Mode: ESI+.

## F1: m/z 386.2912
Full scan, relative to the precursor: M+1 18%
55.0547 2 C4H7+
60.0812 12 C3H10N+
67.0546 5 C5H7+
69.0701 2 C5H9+
81.0701 10 C6H9+
83.0857 11 C6H11+
85.0287 8 C4H5O2+
95.0858 31 C7H11+
97.1014 3 C7H13+
109.1015 28 C8H13+
123.1171 6 C9H15+
144.1027 4 C7H14NO2+
145.0500 3 C6H9O4+
165.1645 12 C12H21+
183.1749 18 C12H23O+
196.8773 3
327.2170 3 C18H31O5+ (C3H9N lost)
386.2910 100 C21H40NO5+ precursor
Identity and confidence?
C21H40NO5+; most likely C21H39NO5 as [M+H]+. No structure assigned. RT 4.6 min. CE 30.

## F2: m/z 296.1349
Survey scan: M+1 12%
69.0337 7 C4H5O+
71.0493 63 C4H7O+
83.0493 4 C5H7O+
85.0287 100 C4H5O2+
86.0964 5
87.0440 22 C4H7O2+
99.0439 22 C5H7O2+
111.0443 8 C6H7O2+
117.0547 19 C5H9O3+
121.8337 4
129.0551 73 C6H9O3+
133.0494 21 C5H9O4+
147.0653 37 C6H11O4+
164.0918 23 C6H14NO4+
199.0230 8
275.9649 4
What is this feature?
The ion is C11H22NO8+. RT 3.5 min. CE 30.

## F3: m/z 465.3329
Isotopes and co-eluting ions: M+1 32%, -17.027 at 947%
69.9165 5
71.0742 5
76.0395 30 C2H6NO2+
96.0778 4
154.1335 4
211.1506 5
319.2432 7 C24H31+
337.2533 36 C24H33O+
355.2649 23 C24H35O2+
412.2848 23 C26H38NO3+ (2 H2O + NH3 lost)
430.2964 100 C26H40NO4+ (H2O + NH3 lost)
448.3062 37 C26H42NO5+ (NH3 lost)
Annotation?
C26H45N2O5+; most likely C26H41NO5 as [M+NH4]+. No structure assigned. Likely class: Steroids and steroid derivatives. RT 3.7 min. CE 30.
Candidates for C26H41NO5 [M+NH4]+, with the chance of each: 49% 7-oxo-glycolithocholate, CC(CCC(=O)NCC(=O)O)C1CCC2C3C(=O)CC4CC(O)CCC4(C)C3CCC12C; 4% CC(CCC(=O)NCC(=O)O)C1CCC2C3CCC4CC(O)CCC4(C)C3CC(=O)C12C (in silico); 47% none of these

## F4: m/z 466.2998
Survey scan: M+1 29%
81.0701 8 C6H9+
95.0858 8 C7H11+
107.0858 6 C8H11+
109.1015 7 C8H13+
121.1016 9 C9H13+
126.0223 68 C2H8NO3S+
135.1173 13 C10H15+
147.1174 4 C11H15+
149.1331 11 C11H17+
163.1481 7 C12H19+
177.1279 8 C12H17O+
189.1644 4 C14H21+
208.0648 10 C7H14NO4S+
276.1281 4 C12H22NO4S+
302.1424 6 C14H24NO4S+
323.2744 22 C24H35+
341.2849 31 C24H37O+
466.2999 100 C26H44NO4S+ precursor
Identity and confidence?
The ion is C26H44NO4S+. Likely class: Steroids and steroid derivatives. RT 4.5 min. CE 30.

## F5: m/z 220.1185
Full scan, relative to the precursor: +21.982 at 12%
69.0700 2 C5H9+
72.0445 9 C3H6NO+
85.0649 4 C5H9O+
90.0552 100 C3H8NO2+
95.0494 8 C6H7O+
96.0528 2
98.0238 4 C4H4NO2+
100.0394 2 C4H6NO2+
103.0755 8 C5H11O2+ from *C(O)C(C)(C)CO
116.0345 14 C4H6NO3+ from *C(=O)NCCC(=O)O
124.0758 6 C7H10NO+ (C2H8O4 lost)
141.0009 3
142.0040 6
142.0870 2 C7H12NO2+ (C2H6O3 lost)
184.0974 25 C9H14NO3+ (2 H2O lost)
202.1079 40 C9H16NO4+ (H2O lost)
202.1291 2
220.1170 47 C9H18NO5+ precursor
Best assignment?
Level 2: pantothenic acid | C9H17NO5 | [M+H]+ | CC(C)(CO)C(O)C(=O)NCCC(=O)O. RT 3.7 min. CE 30.

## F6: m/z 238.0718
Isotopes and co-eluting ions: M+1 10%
68.0498 3
81.0338 3
84.0446 13 C4H6NO+
96.0447 3
114.0553 38 C5H8NO2+
142.0503 100 C6H8NO3+ (C5H4O2 lost)
164.0710 17 C9H10NO2+ (C2H2O3 lost)
170.0450 7 C7H8NO4+ (C4H4O lost)
192.0663 7 C10H10NO3+ (CH2O2 lost)
200.1681 1
238.0715 11 C11H12NO5+ precursor
What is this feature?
The ion is C11H12NO5+. Likely class: Carboxylic acids and derivatives. RT 4.0 min. CE 30.

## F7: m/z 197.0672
84.0446 2 C4H6NO+
140.0458 19 C5H6N3O2+ (C2H3NO lost)
158.0562 4 C5H8N3O3+ (C2HN lost)
197.0675 100 C7H9N4O3+ precursor
What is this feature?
C7H9N4O3+; most likely C7H8N4O3 as [M+H]+. No structure assigned. RT 4.5 min. CE 30.
Candidates for C7H8N4O3 [M+H]+, with the chance of each: 16% 1,7-dimethyluric acid, Cn1c(=O)[nH]c2[nH]c(=O)n(C)c2c1=O; 84% none of these

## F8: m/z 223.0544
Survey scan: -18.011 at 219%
139.0329 8 C6H7N2S+ (C4H4O2 lost)
147.0554 4 C8H7N2O+ (C2H4OS lost)
148.0634 9 C8H8N2O+•
149.0241 1
151.0871 7 C8H11N2O+ (C2OS lost)
153.0488 4 C7H9N2S+ (C3H2O2 lost)
163.0327 34 C8H7N2S+ (C2H4O2 lost)
164.0172 2 C8H6NOS+ (C2H5NO lost)
181.0437 20 C8H9N2OS+ (C2H2O lost)
189.0663 5 C10H9N2O2+ (H2S lost)
190.0734 4 C10H10N2O2+•
195.0588 2 C9H11N2OS+ (CO lost)
205.0436 12 C10H9N2OS+ (H2O lost)
206.0514 6 C10H10N2OS+•
218.0020 1
223.0542 100 C10H11N2O2S+ precursor
Best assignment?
C10H11N2O2S+; most likely C10H10N2O2S as [M+H]+. No structure assigned. RT 4.7 min. CE 30.
Candidates for C10H10N2O2S [M+H]+, with the chance of each: 17% N-(3-oxo-4H-1,4-benzothiazin-6-yl)acetamide, CC(=O)Nc1ccc2c(c1)NC(=O)CS2; 8% CC(=O)Nc1ccc2c(c1)SCC(=O)N2 (in silico); 75% none of these

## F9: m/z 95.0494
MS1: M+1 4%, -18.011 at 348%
53.0389 12 C4H5+ (C2H2O lost)
63.9876 9
67.0545 44 C5H7+ (CO lost)
95.0495 100 C6H7O+ precursor
Identity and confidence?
The ion is C6H7O+. RT 4.0 min. CE 30.

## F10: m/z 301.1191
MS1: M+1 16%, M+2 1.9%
210.0919 1
227.0825 3
227.1185 12 C14H15N2O+ (C2H2O3 lost)
240.0892 5
241.0978 5 C14H13N2O2+ (C2H4O2 lost)
255.1134 100 C15H15N2O2+ (CH2O2 lost)
257.1293 3
283.1081 10 C16H15N2O3+ (H2O lost)
301.1192 25 C16H17N2O4+ precursor
What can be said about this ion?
C16H17N2O4+; most likely C16H16N2O4 as [M+H]+. No structure assigned. RT 4.2 min. CE 30.
Candidates for C16H16N2O4 [M+H]+, with the chance of each: 5% C=CC1=C(C)C(=CC2=C(C)C(=CCC(=O)O)C(=O)N2)NC1=O (in silico); 5% C=CC1=C(C)C(=O)NC1=CC1=C(C)C(=CCC(=O)O)C(=O)N1 (in silico); 90% none of these

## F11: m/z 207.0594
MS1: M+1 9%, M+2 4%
131.0607 2 C8H7N2+ (C2H4OS lost)
132.0686 27 C8H8N2+•
133.0526 1
148.0220 1 C8H6NS+ (C2H5NO lost)
164.0406 2
165.0486 24 C8H9N2S+ (C2H2O lost)
165.1140 1
166.0326 3 C8H8NOS+ (C2H3N lost)
174.0792 21 C10H10N2O+•
189.0484 2 C10H9N2S+ (H2O lost)
197.1767 1
207.0591 100 C10H11N2OS+ precursor
Which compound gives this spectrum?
The ion is C10H11N2OS+. Likely class: Indoles and derivatives. RT 4.6 min. CE 30.

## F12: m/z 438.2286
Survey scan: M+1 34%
80.0496 10 C5H6N+
93.0576 5 C6H7N+•
107.0491 1 C7H7O+
135.0808 15 C9H11O+
136.0762 3 C8H10NO+
173.0968 1 C12H13O+
191.1071 1 C12H15O2+
209.1176 4 C12H17O3+
438.2285 100 C26H32NO5+ precursor
Annotation?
The ion is C26H32NO5+. Likely class: Benzene and substituted derivatives. RT 4.7 min. CE 30.

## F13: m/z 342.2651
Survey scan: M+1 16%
60.0811 10 C3H10N+
83.0858 2
85.0286 100 C4H5O2+
97.1012 3
157.0497 2
181.1586 3
199.1705 2
218.9942 1
264.9600 1
276.9434 1
283.1622 2
283.1922 18
342.2645 67 C19H36NO4+ precursor
What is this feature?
[M+H]+ of CAR 12:1, C19H35NO4 (rule-based lipid annotation). RT 4.2 min. CE 30.

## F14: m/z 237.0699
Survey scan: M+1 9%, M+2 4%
162.0792 14 C9H10N2O+•
163.0330 3 C8H7N2S+ (C3H6O2 lost)
163.0632 2
178.0323 1 C9H8NOS+ (C2H5NO lost)
180.0360 2
194.0510 1
195.0592 8 C9H11N2OS+ (C2H2O lost)
196.0429 2 C9H10NO2S+ (C2H3N lost)
204.0900 21 C11H12N2O2+•
205.0437 3 C10H9N2OS+ (CH4O lost)
206.0514 10 C10H10N2OS+•
220.0511 1
222.0465 1
237.0699 100 C11H13N2O2S+ precursor
What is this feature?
C11H13N2O2S+; most likely C11H12N2O2S as [M+H]+. No structure assigned. RT 4.5 min. CE 30.

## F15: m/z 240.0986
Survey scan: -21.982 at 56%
84.0446 100 C4H6NO+
89.0595 2
93.9554 2
129.0662 77 C5H9N2O2+
144.0817 4
145.0845 14
195.1228 3
212.1036 2
240.0977 12 C10H14N3O4+ precursor
What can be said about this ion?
The ion is C10H14N3O4+. RT 4.2 min. CE 30.

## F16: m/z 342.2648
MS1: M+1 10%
60.0810 3
73.0286 3
77.9287 2
85.0286 100 C4H5O2+
122.1024 2
157.0499 9 C7H9O4+
181.1582 7 C12H21O+
283.1920 19 C16H27O4+ (C3H9N lost)
342.2648 66 C19H36NO4+ precursor
What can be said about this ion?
[M+H]+ of CAR 12:1, C19H35NO4 (rule-based lipid annotation). RT 3.6 min. CE 30.

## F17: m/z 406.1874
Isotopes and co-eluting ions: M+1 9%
86.0969 5 C5H12N+
119.9861 1
150.0913 1
152.1077 2
189.0553 29 C11H9O3+
196.1414 1
274.1109 3
274.1446 100 C16H20NO3+
336.1720 1
406.1870 30 C21H28NO7+ precursor
Best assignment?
C21H28NO7+; most likely C21H27NO7 as [M+H]+. No structure assigned. RT 4.4 min. CE 30.
Candidates for C21H27NO7 [M+H]+, with the chance of each: 9% O=C(C=CC=Cc1ccc(OC2OCC(O)C(O)C2O)c(O)c1)N1CCCCC1 (in silico); 8% O=C(C=CC=Cc1ccc(O)c(OC2OCC(O)C(O)C2O)c1)N1CCCCC1 (in silico); 83% none of these

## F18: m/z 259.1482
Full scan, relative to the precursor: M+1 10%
86.0966 100 C5H12N+
146.1178 41 C7H16NO2+
199.9560 7
225.2740 4
Best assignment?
The ion is C12H23N2O2S+. This ion alone may not settle the call. RT 3.7 min. CE 30.

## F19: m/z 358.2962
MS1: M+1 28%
57.0702 2
60.0811 10 C3H10N+
71.0856 4
85.0286 100 C4H5O2+
144.1027 3
177.0553 1
197.1908 5 C13H25O+
197.9259 2
197.9471 2
299.2226 12 C17H31O4+ (C3H9N lost)
358.2961 69 C20H40NO4+ precursor
What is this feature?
CAR 13:0, C20H39NO4, [M+H]+; acylcarnitine by its class-specific fragments. RT 3.7 min. CE 30.

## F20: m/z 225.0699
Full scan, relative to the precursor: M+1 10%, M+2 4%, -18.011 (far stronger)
132.0685 6
137.0711 1
139.0326 8 C6H7N2S+ (C4H6O2 lost)
150.0795 2
165.0486 12 C8H9N2S+ (C2H4O2 lost)
166.0325 1
174.0792 9
179.0819 10 C9H11N2O2+ (CH2S lost)
181.0434 13 C8H9N2OS+ (C2H4O lost)
207.0592 100 C10H11N2OS+ (H2O lost)
225.0699 52 C10H13N2O2S+ precursor
Annotation?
C10H13N2O2S+; most likely C10H12N2O2S as [M+H]+. No structure assigned. Likely class: Benzothiazines. RT 4.7 min. CE 30.

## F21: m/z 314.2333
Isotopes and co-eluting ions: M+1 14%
60.0812 8 C3H10N+
69.0701 4
73.0284 1
85.0286 100 C4H5O2+
96.0474 1
135.1178 1 C10H15+
147.0023 1
153.1280 10 C10H17O+
157.0495 5
171.1380 2
255.1600 27 C14H23O4+ (C3H9N lost)
307.8558 1
314.2333 71 C17H32NO4+ precursor
What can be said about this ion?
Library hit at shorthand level: CAR 10:1 | C17H32NO4 | [M]+. RT 4.5 min. CE 30.

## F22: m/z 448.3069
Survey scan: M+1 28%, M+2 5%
145.1016 29 C11H13+
147.1171 7 C11H15+
149.1330 13 C11H17+
161.1328 5 C12H17+
199.1489 8 C15H19+
201.1647 7 C15H21+
213.1641 8 C16H21+
215.1803 8 C16H23+
227.1805 5 C17H23+
245.1545 7 C16H21O2+
309.2585 100 C23H33+
319.2427 10 C24H31+
337.2536 29 C24H33O+
355.2642 64 C24H35O2+ (C2H7NO3 lost)
373.2746 21 C24H37O3+ (C2H5NO2 lost)
412.2851 12 C26H38NO3+ (2 H2O lost)
430.2964 28 C26H40NO4+ (H2O lost)
448.3068 58 C26H42NO5+ precursor
Best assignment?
The ion is C26H42NO5+. Likely class: Steroids and steroid derivatives. RT 3.9 min. CE 30.

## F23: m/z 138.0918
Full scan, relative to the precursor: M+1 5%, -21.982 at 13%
109.0520 1 C6H7NO+•
110.0604 6 C6H8NO+ (C2H4 lost)
123.0683 3 C7H9NO+•
138.0918 100 C8H12NO+ precursor
Identity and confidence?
C8H12NO+; most likely C8H11NO as [M+H]+. No structure assigned. RT 4.6 min. CE 30.
Candidates, with the chance of each: 12% p-phenetidine, CCOc1ccc(N)cc1 as [M+H]+; 7% o-phenetidine, CCOc1ccccc1N as [M+H]+; 3% 3-ethoxy-1-methylpyridin-1-ium, CCOc1ccc[n+](C)c1 as [M]+; 78% none of these

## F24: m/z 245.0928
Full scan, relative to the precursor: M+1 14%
150.0924 1
170.0605 100 C11H8NO+ (C2H5NO2 lost)
181.0981 6
200.1779 1
What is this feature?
C13H13N2O3+; most likely C13H12N2O3 as [M+H]+. No structure assigned. RT 4.5 min. CE 30.
Candidates for C13H12N2O3 [M+H]+, with the chance of each: 16% Indolyl-3-acryloylglycine, O=C(O)CNC(=O)C=Cc1c[nH]c2ccccc12; 15% 2-[3-(1H-indol-2-yl)prop-2-enoylamino]acetic acid, O=C(O)CNC(=O)C=Cc1cc2ccccc2[nH]1; 3% 2-[(4-pyrrol-1-ylbenzoyl)amino]acetic acid, O=C(O)CNC(=O)c1ccc(-n2cccc2)cc1; 66% none of these

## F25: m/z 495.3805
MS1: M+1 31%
76.0395 9 C2H6NO2+
107.0859 2
135.1167 2
147.1170 2
149.1331 2
158.0816 5 C7H12NO3+
159.1173 1
172.0972 1
175.1487 2
201.1638 5 C15H21+
215.1803 5 C16H23+
229.1950 2
243.2115 2
318.2067 1
321.2583 10
339.2691 16
414.3011 100 C26H40NO3+ (C2H11NO2 lost)
432.3117 20 C26H42NO4+ (C2H9NO lost)
What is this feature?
C28H51N2O5+; most likely C28H47NO5 as [M+NH4]+. No structure assigned. Likely class: Steroids and steroid derivatives. RT 4.5 min. CE 30.
Candidates for C28H47NO5 [M+NH4]+, with the chance of each: 6% CCOC(=O)CNC(=O)CCC(C)C1CCC2C3CCC4CC(O)CCC4(C)C3CC(O)C12C; 6% CCOC(=O)CNC(=O)CCC(C)C1CCC2C3C(O)CC4CC(O)CCC4(C)C3CCC12C; 3% CCOC1CCC2(C)C(C1)CC(O)C1C2CCC2(C)C(C(C)CCC(=O)NCC(=O)O)CCC12 (in silico); 85% none of these

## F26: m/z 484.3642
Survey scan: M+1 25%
55.0131 2
57.0225 2
62.9425 2
145.1013 2
159.1169 2
173.1309 2
199.9591 4
227.1796 2
241.1949 3
253.1962 2
255.2095 2
285.1852 2
292.1573 2
305.2096 2
395.2953 3
413.3063 100 C27H41O3+ (H9NO3 lost)
431.3173 29 C27H43O4+ (2 H2O + NH3 lost)
Best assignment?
[M+NH4]+ of C27H46O6: CC(CCCC(CO)C(=O)O)C1CCC2C3C(O)CC4CC(O)CCC4(C)C3CC(O)C12C, or an isomer much like it. Likely class: Steroids and steroid derivatives. RT 4.0 min. CE 30.
Candidates for C27H46O6 [M+NH4]+, with the chance of each: 24% CC(CCC(O)C(C)C(=O)O)C1CCC2C3C(O)CC4CC(O)CCC4(C)C3CC(O)C12C; 13% CC(CCCC(CO)C(=O)O)C1CCC2C3C(O)CC4CC(O)CCC4(C)C3CC(O)C12C; 4% CC(CC(O)CC(C)C1CCC2C3C(O)CC4CC(O)CCC4(C)C3CC(O)C12C)C(=O)O; 3% CC(CCCC(C)C1CCC2C3C(O)CC4CC(O)C(O)CC4(C)C3CC(O)C12C)C(=O)O; 56% none of these

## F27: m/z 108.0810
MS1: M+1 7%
65.0389 1 C5H5+ (C2H5N lost)
67.0546 2 C5H7+ (C2H3N lost)
80.0494 1 C5H6N+ (C2H4 lost)
93.0577 1 C6H7N+•
108.0810 100 C7H10N+ precursor
Which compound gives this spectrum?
The ion is C7H10N+. RT 4.2 min. CE 30.

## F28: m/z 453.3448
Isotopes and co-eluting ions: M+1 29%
83.0859 1
100.1123 17 C6H14N+
128.0712 1
139.0873 1 C7H11N2O+
182.1540 3 C11H20NO+
209.1651 18 C12H21N2O+
210.1496 20 C12H20NO2+
226.1924 6 C12H24N3O+
227.1773 1
228.1600 1
302.7468 1
326.2805 4 C18H36N3O2+
336.2283 7 C18H30N3O3+
435.3343 27 C24H43N4O3+ (H2O lost)
453.3448 100 C24H45N4O4+ precursor
Identity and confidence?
The ion is C24H45N4O4+. Likely class: Lactams. RT 4.5 min. CE 30.

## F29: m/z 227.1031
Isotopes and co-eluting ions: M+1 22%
70.0654 56 C4H8N+
83.0858 3
84.0445 12 C4H6NO+
97.1012 3
97.9231 2
103.0187 2
118.0911 2
164.1521 2
167.0340 5 C8H7O4+ (C2H8N2 lost)
174.1363 2
181.0983 39 C9H13N2O2+ (CH2O2 lost)
185.0450 5
209.0929 100 C10H13N2O3+ (H2O lost)
210.1865 3
227.1019 9 C10H15N2O4+ precursor
Which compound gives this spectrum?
C10H15N2O4+; most likely C10H14N2O4 as [M+H]+. No structure assigned. Likely class: Carboxylic acids and derivatives. RT 4.0 min. CE 30.
Candidates for C10H14N2O4 [M+H]+, with the chance of each: 57% Cyclo(Pro-Glu), O=C(O)CCC1NC(=O)C2CCCN2C1=O; 4% PyroGlu-Pro, O=C1CCC(C(=O)N2CCCC2C(=O)O)N1; 3% O=C(O)C1CCC(=O)N1C(=O)C1CCCN1; 36% none of these

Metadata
Species: Homo sapiens
Acquired on: Thermo Q Exactive Plus Orbitrap
This injection: material: jejunum lumen supernatant; time: time point 9; method: HILIC, positive mode; factor: Time point 9
Title: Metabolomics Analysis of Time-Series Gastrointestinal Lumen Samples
